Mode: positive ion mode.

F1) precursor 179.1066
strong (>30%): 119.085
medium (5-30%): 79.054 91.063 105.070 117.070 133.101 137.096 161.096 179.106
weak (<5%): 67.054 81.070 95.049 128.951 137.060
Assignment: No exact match. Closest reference: 3-hydroxy-4,6-nonadienoic acid, CCC=CC=CC(O)CC(=O)O ([M+H-H2O]+ 153.0910), shifted by +26.0157 (+C2H2). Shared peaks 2, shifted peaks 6. Ion formula C11H15O2+. Likely change: C2H2 more (two carbons and a double bond). The link is tentative. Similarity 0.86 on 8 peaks. Retention time: 4.3 min.
Annotated peaks: 179.106 C11H15O2+ precursor | 161.096 C11H13O+ | 137.096 C9H13O+ | 137.060 C8H9O2+ | 133.101 C10H13+ | 119.085 C9H11+ | 117.070 C9H9+ | 105.070 C8H9+ | 95.049 C6H7O+ | 81.070 C6H9+ | 79.054 C6H7+ | 67.054 C5H7+

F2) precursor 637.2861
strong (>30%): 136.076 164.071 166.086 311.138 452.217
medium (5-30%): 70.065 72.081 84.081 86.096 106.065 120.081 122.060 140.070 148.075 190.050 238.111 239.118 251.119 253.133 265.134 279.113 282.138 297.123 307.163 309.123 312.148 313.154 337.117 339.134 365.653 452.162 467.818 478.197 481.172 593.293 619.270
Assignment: C33H41N4O9+; most likely C33H40N4O9 as [M+H]+. No structure assigned. Confidence 0.91. Retention time: 4.3 min.
Structure candidates for C33H40N4O9 [M+H]+, most likely first: CC1=C(CCC(=O)O)C(=Cc2[nH]c(CC3NC(=O)C(C(O)CO)=C3C)c(C)c2CCC(=O)O)N=C1C=C1NC(=O)C(C)=C1CCO (in silico) (0.06) | Cc1c(C=O)[nH]c(Cc2[nH]c3c(c2C)C(=O)C(C(=O)O)C3c2[nH]c(CC3NC(=O)C(CO)C3C)c(C)c2CCC(=O)O)c1CCO (in silico) (0.05) | other (0.89)
Annotated peaks: 481.172 C24H25N4O7+ | 478.197 C26H28N3O6+ | 452.217 C25H30N3O5+ | 339.134 C19H19N2O4+ | 337.117 C19H17N2O4+ | 313.154 C18H21N2O3+ | 312.148 C21H18N3+ | 311.138 C18H19N2O3+ | 309.123 C18H17N2O3+ | 297.123 C17H17N2O3+ | 279.113 C17H15N2O2+ | 265.134 C17H17N2O+ | 253.133 C16H17N2O+ | 239.118 C15H15N2O+ | 190.050 C10H8NO3+ | 166.086 C9H12NO2+ | 164.071 C9H10NO2+ | 148.075 C9H10NO+ | 140.070 C7H10NO2+ | 136.076 C8H10NO+ | 122.060 C7H8NO+ | 120.081 C8H10N+ | 106.065 C7H8N+ | 86.096 C5H12N+ | 84.081 C5H10N+ | 72.081 C4H10N+ | 70.065 C4H8N+

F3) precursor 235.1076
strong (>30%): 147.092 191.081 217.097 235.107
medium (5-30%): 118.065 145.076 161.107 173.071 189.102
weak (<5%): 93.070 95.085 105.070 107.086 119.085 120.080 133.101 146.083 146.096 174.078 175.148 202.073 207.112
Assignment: Composition C12H15N2O3+; not identified further. Likely class: Diazanaphthalenes. Confidence 1.00. Retention time: 4.3 min.
Annotated peaks: 235.107 C12H15N2O3+ precursor | 217.097 C12H13N2O2+ | 191.081 C10H11N2O2+ | 189.102 C11H13N2O+ | 173.071 C10H9N2O+ | 161.107 C10H13N2+ | 147.092 C9H11N2+ | 145.076 C9H9N2+ | 120.080 C8H10N+ | 119.085 C9H11+ | 118.065 C8H8N+ | 93.070 C7H9+

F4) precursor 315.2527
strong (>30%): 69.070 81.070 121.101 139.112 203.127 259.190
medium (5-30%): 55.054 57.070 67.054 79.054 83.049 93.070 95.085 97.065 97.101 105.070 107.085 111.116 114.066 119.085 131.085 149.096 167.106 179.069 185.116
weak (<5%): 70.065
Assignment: [M+H]+ of Dibutyl sebacate (C18H34O4); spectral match. CCCCOC(=O)CCCCCCCCC(=O)OCCCC A positional isomer or stereoisomer could give the same spectrum. (Lipids and lipid-like molecules / Fatty Acyls). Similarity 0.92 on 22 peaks. Retention time: 4.3 min.
Annotated peaks: 259.190 C14H27O4+ (*OC(=O)CCCCCCCCC(=O)OCCCC) | 203.127 C10H19O4+ | 185.116 C10H17O3+ | 167.106 C10H15O2+ | 149.096 C10H13O+ | 139.112 C9H15O+ | 131.085 C10H11+ | 121.101 C9H13+ | 119.085 C9H11+ | 111.116 C8H15+ | 107.085 C8H11+ | 97.101 C7H13+ | 97.065 C6H9O+ | 95.085 C7H11+ | 93.070 C7H9+ | 83.049 C5H7O+ | 81.070 C6H9+ | 79.054 C6H7+ | 69.070 C5H9+ | 67.054 C5H7+ | 57.070 C4H9+ (*CCCC) | 55.054 C4H7+

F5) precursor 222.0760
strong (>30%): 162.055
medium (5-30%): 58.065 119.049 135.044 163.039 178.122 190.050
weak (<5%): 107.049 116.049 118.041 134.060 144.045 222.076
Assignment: Ion formula probably C11H12NO4+. Confidence 0.81. Retention time: 4.3 min.
Structure candidates for C11H11NO4 [M+H]+, most likely first: Methyl 5-hydroxyoxindole-3-acetate, COC(=O)CC1C(=O)Nc2ccc(O)cc21 (0.12) | other (0.88)
Annotated peaks: 222.076 C11H12NO4+ precursor | 190.050 C10H8NO3+ | 163.039 C9H7O3+ | 162.055 C9H8NO2+ | 135.044 C8H7O2+ | 119.049 C8H7O+ | 58.065 C3H8N+

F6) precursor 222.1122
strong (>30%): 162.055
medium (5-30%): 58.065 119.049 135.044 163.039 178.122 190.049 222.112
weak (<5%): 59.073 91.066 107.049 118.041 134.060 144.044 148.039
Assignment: Composition C12H16NO3+; not identified further. Confidence 0.98. Retention time: 4.3 min.
Annotated peaks: 222.112 C12H16NO3+ precursor | 178.122 C11H16NO+ | 163.039 C9H7O3+ | 162.055 C9H8NO2+ | 135.044 C8H7O2+ | 119.049 C8H7O+ | 58.065 C3H8N+

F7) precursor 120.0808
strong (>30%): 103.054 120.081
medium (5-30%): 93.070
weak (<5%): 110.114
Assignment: Composition C8H10N+; not identified further. Confidence 0.99. Retention time: 4.3 min.
Annotated peaks: 120.081 C8H10N+ precursor | 103.054 C8H7+ | 93.070 C7H9+

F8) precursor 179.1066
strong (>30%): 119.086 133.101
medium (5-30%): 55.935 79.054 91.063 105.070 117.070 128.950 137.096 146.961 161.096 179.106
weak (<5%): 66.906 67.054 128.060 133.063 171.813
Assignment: Composition C11H15O2+; not identified further. Confidence 1.00. Retention time: 4.3 min.
Annotated peaks: 179.106 C11H15O2+ precursor | 161.096 C11H13O+ | 137.096 C9H13O+ | 133.101 C10H13+ | 119.086 C9H11+ | 117.070 C9H9+ | 105.070 C8H9+ | 79.054 C6H7+ | 67.054 C5H7+

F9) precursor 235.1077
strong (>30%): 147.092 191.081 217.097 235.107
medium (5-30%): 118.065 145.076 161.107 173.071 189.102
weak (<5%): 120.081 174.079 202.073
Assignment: Composition C12H15N2O3+; not identified further. Likely class: Diazanaphthalenes. Confidence 1.00. Retention time: 4.4 min.
Annotated peaks: 235.107 C12H15N2O3+ precursor | 217.097 C12H13N2O2+ | 191.081 C10H11N2O2+ | 189.102 C11H13N2O+ | 173.071 C10H9N2O+ | 161.107 C10H13N2+ | 147.092 C9H11N2+ | 145.076 C9H9N2+ | 118.065 C8H8N+

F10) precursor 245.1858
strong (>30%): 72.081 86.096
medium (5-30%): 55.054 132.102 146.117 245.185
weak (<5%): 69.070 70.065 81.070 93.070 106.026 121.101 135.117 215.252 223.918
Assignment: C12H25N2O3+; most likely C12H24N2O3 as [M+H]+. No structure assigned. Likely class: Carboxylic acids and derivatives. Confidence 0.98. Retention time: 4.4 min.
Annotated peaks: 245.185 C12H25N2O3+ precursor | 146.117 C7H16NO2+ | 132.102 C6H14NO2+ | 121.101 C9H13+ | 86.096 C5H12N+ | 72.081 C4H10N+ | 69.070 C5H9+ | 55.054 C4H7+

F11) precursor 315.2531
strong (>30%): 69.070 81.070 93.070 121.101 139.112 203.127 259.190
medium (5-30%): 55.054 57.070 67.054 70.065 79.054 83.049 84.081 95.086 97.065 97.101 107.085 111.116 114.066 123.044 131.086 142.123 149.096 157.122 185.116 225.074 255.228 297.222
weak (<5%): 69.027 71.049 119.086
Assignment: Dibutyl sebacate, C18H34O4, [M+H]+, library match (level 2). SMILES CCCCOC(=O)CCCCCCCCC(=O)OCCCC. Compound class: Fatty Acyls. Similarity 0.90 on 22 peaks. Retention time: 4.4 min.
Annotated peaks: 259.190 C14H27O4+ (*OC(=O)CCCCCCCCC(=O)OCCCC) | 203.127 C10H19O4+ | 185.116 C10H17O3+ | 157.122 C9H17O2+ (*CCCCC(=O)OCCCC) | 149.096 C10H13O+ | 139.112 C9H15O+ | 131.086 C10H11+ | 121.101 C9H13+ | 119.086 C9H11+ | 111.116 C8H15+ | 107.085 C8H11+ | 97.101 C7H13+ | 97.065 C6H9O+ | 95.086 C7H11+ | 93.070 C7H9+ | 83.049 C5H7O+ | 81.070 C6H9+ | 79.054 C6H7+ | 69.070 C5H9+ | 67.054 C5H7+ | 57.070 C4H9+ (*CCCC) | 55.054 C4H7+

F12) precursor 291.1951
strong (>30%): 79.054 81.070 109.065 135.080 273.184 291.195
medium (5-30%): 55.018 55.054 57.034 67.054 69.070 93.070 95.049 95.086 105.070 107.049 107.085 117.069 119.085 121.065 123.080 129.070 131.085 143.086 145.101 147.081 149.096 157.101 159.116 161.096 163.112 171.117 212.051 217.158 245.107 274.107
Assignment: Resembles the [M+H]+ spectrum of Nandrolone (CC12CCC3C4CCC(=O)C=C4CCC3C1CCC2O, m/z 275.2006); the precursor differs by +O. 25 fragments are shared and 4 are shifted. That gives C18H26O3 ([M+H]+). The scaffold is a hypothesis. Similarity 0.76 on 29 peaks. Retention time: 4.4 min.
Annotated peaks: 291.195 C18H27O3+ precursor | 171.117 C13H15+ | 163.112 C11H15O+ | 161.096 C11H13O+ | 159.116 C12H15+ | 157.101 C12H13+ | 149.096 C10H13O+ | 147.081 C10H11O+ | 145.101 C11H13+ | 143.086 C11H11+ | 135.080 C9H11O+ | 131.085 C10H11+ | 129.070 C10H9+ | 123.080 C8H11O+ | 121.065 C8H9O+ | 119.085 C9H11+ | 117.069 C9H9+ | 109.065 C7H9O+ | 107.085 C8H11+ | 107.049 C7H7O+ | 105.070 C8H9+ | 95.086 C7H11+ | 95.049 C6H7O+ | 93.070 C7H9+ | 81.070 C6H9+ | 79.054 C6H7+ | 69.070 C5H9+ | 67.054 C5H7+ | 57.034 C3H5O+ | 55.054 C4H7+ | 55.018 C3H3O+

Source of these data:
Sample origin: Mus musculus
Acquired on: Q Exactive
Genotype: wild type
Extract: 70% methanol
Material: feces
Project: BAAT knockout mouse metabolome
